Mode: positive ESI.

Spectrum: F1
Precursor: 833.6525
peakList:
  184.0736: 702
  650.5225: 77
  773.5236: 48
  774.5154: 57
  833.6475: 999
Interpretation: Unknown. tR 401 s.

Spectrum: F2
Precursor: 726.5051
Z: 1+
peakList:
  146.9814: 27  # C2H5NaO4P+
  521.4561: 39
  543.4389: 105  # C33H60NaO4+
  667.4305: 155  # C35H65NaO8P+ loss of C3H9N
  726.5039: 999  # precursor
Interpretation: [M+Na]+ of PC 30:1, C38H74NO8P. Confidence 0.98. tR 322 s.

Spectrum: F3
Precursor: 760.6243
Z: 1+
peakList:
  86.0970: 98  # C5H12N+
  184.0739: 999  # C5H15NO4P+
  186.0787: 122
  619.4680: 45  # C34H68O7P+
  689.5501: 130  # C39H78O7P+ loss of C4H9N
  697.5401: 71
  700.5032: 214
  702.4964: 71
  758.1797: 49
  760.6319: 747  # precursor
Interpretation: ether phosphatidylcholine; PC O-35:1; C43H86NO7P; [M+H]+. tR 308 s.

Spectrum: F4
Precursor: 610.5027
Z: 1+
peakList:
  184.0733: 49
  279.2328: 140  # C18H31O2+
  355.0699: 49
  389.3391: 89
  391.3563: 46  # C26H47O2+
  403.3571: 74  # C27H47O2+
  435.3456: 98  # C27H47O4+
  521.4341: 74  # C36H57O2+ loss of H11NO4
  539.4446: 112  # C36H59O3+ loss of H9NO3
  557.4570: 546  # C36H61O4+ loss of 2 H2O + NH3
  575.4675: 999  # C36H63O5+ loss of H2O + NH3
  593.4781: 608  # C36H65O6+ loss of NH3
  610.5017: 253  # precursor
Interpretation: C36H68NO6+; most likely C36H64O6 as [M+NH4]+. No structure assigned. Confidence 0.97. tR 115 s.

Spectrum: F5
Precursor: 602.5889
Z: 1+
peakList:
  224.2360: 73
  236.2366: 293  # C16H30N+
  254.2457: 67
  262.2503: 126
  264.2702: 134  # C18H34N+
  280.2758: 29
  282.2820: 29
  313.2770: 18
  446.3647: 22
  567.5263: 25
  584.5698: 118
  585.4100: 34
  602.5870: 999  # precursor
Interpretation: [M+H-H2O]+ of Cer 40:2;O2, C40H77NO3 (rule-based lipid annotation). Only the total of carbons and double bonds is known. tR 482 s.

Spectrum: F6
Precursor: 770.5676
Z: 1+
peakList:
  125.0009: 52  # C2H6O4P+
  184.0737: 501  # C5H15NO4P+
  758.5708: 123
  770.5683: 999  # precursor
Interpretation: Composition C43H81NO8P+; not identified further. Likely class: Glycerophospholipids. Confidence 0.93. tR 370 s.

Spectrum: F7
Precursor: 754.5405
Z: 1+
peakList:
  184.0741: 51  # C5H15NO4P+
  327.2902: 138  # C20H39O3+
  613.5176: 999  # C40H69O4+
  754.5350: 994  # precursor
Interpretation: Composition C42H77NO8P+; not identified further. Likely class: Glycerophospholipids. Confidence 0.99. tR 397 s.

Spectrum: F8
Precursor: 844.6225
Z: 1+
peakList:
  125.0023: 27
  162.9572: 21
  184.0724: 407  # C9H12O4+•
  184.0933: 17
  264.2685: 102  # C18H34N+
  496.3456: 36  # C31H46NO4+
  502.5023: 73
  520.5061: 49
  542.3153: 35
  661.4220: 23  # C38H62O7P+
  661.4438: 27
  661.4642: 34  # C39H66O6P+
  756.5486: 136  # C49H75NO3P+ loss of CH12O4
  757.5497: 29
  778.5482: 20
  785.4533: 218
  786.5844: 55  # C47H81NO6P+ loss of C3H6O
  844.6157: 999  # precursor
Interpretation: Lipid: PC O-42:8 (C50H86NO7P, [M+H]+). tR 356 s.

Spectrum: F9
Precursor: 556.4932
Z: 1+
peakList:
  95.0858: 44  # C7H11+
  257.2112: 112  # C15H29O3+
  283.2242: 194
  285.2406: 193
  311.2555: 57
  313.2719: 214
  339.2885: 87  # C21H39O3+
  521.4559: 999  # C33H61O4+ loss of H2O + NH3
  556.4896: 328  # precursor
Interpretation: C33H66NO5+; most likely C33H62O5 as [M+NH4]+. No structure assigned. Likely class: Glycerolipids. Confidence 0.99. tR 415 s.

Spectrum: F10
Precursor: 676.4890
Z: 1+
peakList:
  184.0736: 419  # C5H15NO4P+
  557.1707: 20
  616.1776: 229
  676.4947: 999  # precursor
Interpretation: phosphatidylcholine; PC 28:1; C36H70NO8P; [M+H]+. tR 280 s.

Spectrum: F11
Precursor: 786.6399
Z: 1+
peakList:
  125.0005: 50  # C2H6O4P+
  184.0740: 999  # C5H15NO4P+
  185.0766: 356
  186.0782: 142
  784.0955: 69
Interpretation: Level 4: C45H89NO7P+. tR 383 s.

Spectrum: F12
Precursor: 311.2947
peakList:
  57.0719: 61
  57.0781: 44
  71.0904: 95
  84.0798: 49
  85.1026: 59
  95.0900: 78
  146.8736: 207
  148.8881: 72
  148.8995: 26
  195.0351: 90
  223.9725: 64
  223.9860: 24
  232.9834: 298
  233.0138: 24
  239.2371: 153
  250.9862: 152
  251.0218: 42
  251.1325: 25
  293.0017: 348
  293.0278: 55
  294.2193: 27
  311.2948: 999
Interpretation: Unknown. tR 237 s.

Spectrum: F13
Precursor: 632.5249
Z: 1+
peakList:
  147.1162: 41
  149.1320: 46  # C11H17+
  163.1489: 43  # C12H19+
  177.1673: 64
  243.2099: 103
  261.2233: 110  # C18H29O+
  263.2361: 41
  335.2593: 424  # C21H35O3+
  337.2737: 999  # C21H37O3+
  339.2876: 63
  523.4514: 46  # C36H59O2+
  597.4897: 578  # C39H65O4+ loss of H2O + NH3
  615.4949: 720
  632.5251: 880  # precursor
Interpretation: C39H70NO5+; most likely C39H66O5 as [M+NH4]+. No structure assigned. Likely class: Glycerolipids. Confidence 0.99. tR 417 s.

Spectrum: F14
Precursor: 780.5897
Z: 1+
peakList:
  294.3144: 24
  389.3062: 395  # C25H41O3+
  392.2921: 173  # C20H43NO4P+
  639.5646: 93
  780.5862: 999  # precursor
Interpretation: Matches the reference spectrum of PE O-40:5: C45H82NO7P, ion [M+H]+. Class: ether phosphatidylethanolamine. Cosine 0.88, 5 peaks. tR 460 s.

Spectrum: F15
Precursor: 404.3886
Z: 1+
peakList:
  119.0907: 103
  123.1154: 146
  135.1287: 44
  147.1203: 145
  175.1430: 58
  177.1644: 50  # C13H21+
  187.1519: 69
  243.2087: 127
  261.2595: 81  # C19H33+
  285.2502: 85
  287.2830: 191
  369.3523: 999  # C27H45+ loss of H2O + NH3
Interpretation: Composition C27H50NO+; not identified further. Confidence 0.95. tR 362 s.

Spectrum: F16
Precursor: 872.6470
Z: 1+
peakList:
  184.0741: 57
  667.6035: 15
  689.5839: 38
  689.6099: 10
  813.5778: 221  # C47H83NaO7P+ loss of C3H9N
  813.6871: 32
  814.6157: 12
  814.6862: 165
  850.6728: 13
  869.8984: 10
  872.6503: 999  # precursor
Interpretation: [M+Na]+ of PC O-42:5, C50H92NO7P. Confidence 0.94. tR 468 s.

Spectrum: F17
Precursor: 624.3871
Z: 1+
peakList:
  184.0727: 340  # C9H12O4+•
  624.3884: 999  # precursor
Interpretation: Composition C30H59NO10P+; not identified further. Likely class: Glycerophospholipids. Confidence 0.99. tR 117 s.

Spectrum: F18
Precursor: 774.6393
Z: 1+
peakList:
  184.0733: 999  # C5H15NO4P+
  185.0764: 217
  186.0784: 66
  385.2748: 658  # C25H37O3+
  387.2866: 47
  390.2769: 351  # C20H41NO4P+
  633.5231: 116  # C36H74O6P+
  772.1348: 52
Interpretation: [M+H]+ of PC O-36:1, C44H88NO7P (rule-based lipid annotation). tR 395 s.

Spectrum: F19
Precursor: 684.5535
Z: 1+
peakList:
  135.1246: 118
  159.1208: 43
  311.2492: 40
  311.2791: 79
  313.2533: 40  # C22H33O+
  335.2601: 41  # C21H35O3+
  337.2763: 238  # C21H37O3+
  363.2934: 172  # C26H37N+•
  387.2911: 396  # C25H39O3+
  413.3035: 126
  499.3660: 226  # C31H49NO4+•
  568.2623: 80
  624.3237: 84
  624.3441: 68
  649.5147: 398
  649.5472: 86
  667.5278: 959  # C43H71O5+ loss of NH3
  684.5595: 999  # precursor
Interpretation: Composition C43H74NO5+; not identified further. Likely class: Glycerolipids. Confidence 0.96. tR 440 s.

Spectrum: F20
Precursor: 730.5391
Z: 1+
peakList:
  184.0740: 200  # C5H15NO4P+
  587.6545: 51
  589.5200: 955  # C38H69O4+
  589.5652: 58
  730.5428: 999  # precursor
Interpretation: Composition C40H77NO8P+; not identified further. Confidence 0.98. tR 404 s.

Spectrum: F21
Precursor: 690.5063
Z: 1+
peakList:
  163.1150: 23
  164.1172: 41
  184.0738: 408  # C5H15NO4P+
  471.2215: 26
  632.1644: 46
  690.5030: 999  # precursor
Interpretation: phosphatidylcholine; PC 29:1; C37H72NO8P; [M+H]+. tR 303 s.

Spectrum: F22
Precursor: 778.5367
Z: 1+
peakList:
  184.0739: 150  # C5H15NO4P+
  637.5197: 999  # C42H69O4+
Interpretation: Composition C44H77NO8P+; not identified further. Confidence 1.00. tR 396 s.

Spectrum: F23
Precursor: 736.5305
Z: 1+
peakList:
  125.0012: 45
  184.0735: 999  # C5H15NO4P+
  185.0766: 291
  186.0781: 111
Interpretation: [M+H]+ of PC O-34:6, C42H74NO7P (rule-based lipid annotation). tR 392 s.

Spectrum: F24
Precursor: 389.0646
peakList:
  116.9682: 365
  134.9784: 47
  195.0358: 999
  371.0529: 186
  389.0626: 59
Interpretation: Unassigned. tR 224 s.

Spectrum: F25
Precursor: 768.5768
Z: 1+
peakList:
  184.0741: 170  # C5H15NO4P+
  185.0770: 18
  579.5345: 339  # C37H71O4+
  625.5184: 26  # C34H74O7P+
  626.5260: 74  # C37H73NO4P+
  627.5223: 395  # C37H71O7+
  751.5460: 32
  768.5759: 999  # precursor
Interpretation: Composition C40H83NO10P+; not identified further. Confidence 0.99. tR 385 s.

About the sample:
Organism or sample type: Homo sapiens
Study design: Plasma from obese breast cancer survivors in a clinical weight loss study (low carbohydrate or low fat diet) was profiled by LC-MS, alongside rat plasma and mammary fat pad tissue from a parallel weight loss model.
Method: QTOF positive mode
Material: plasma
Project: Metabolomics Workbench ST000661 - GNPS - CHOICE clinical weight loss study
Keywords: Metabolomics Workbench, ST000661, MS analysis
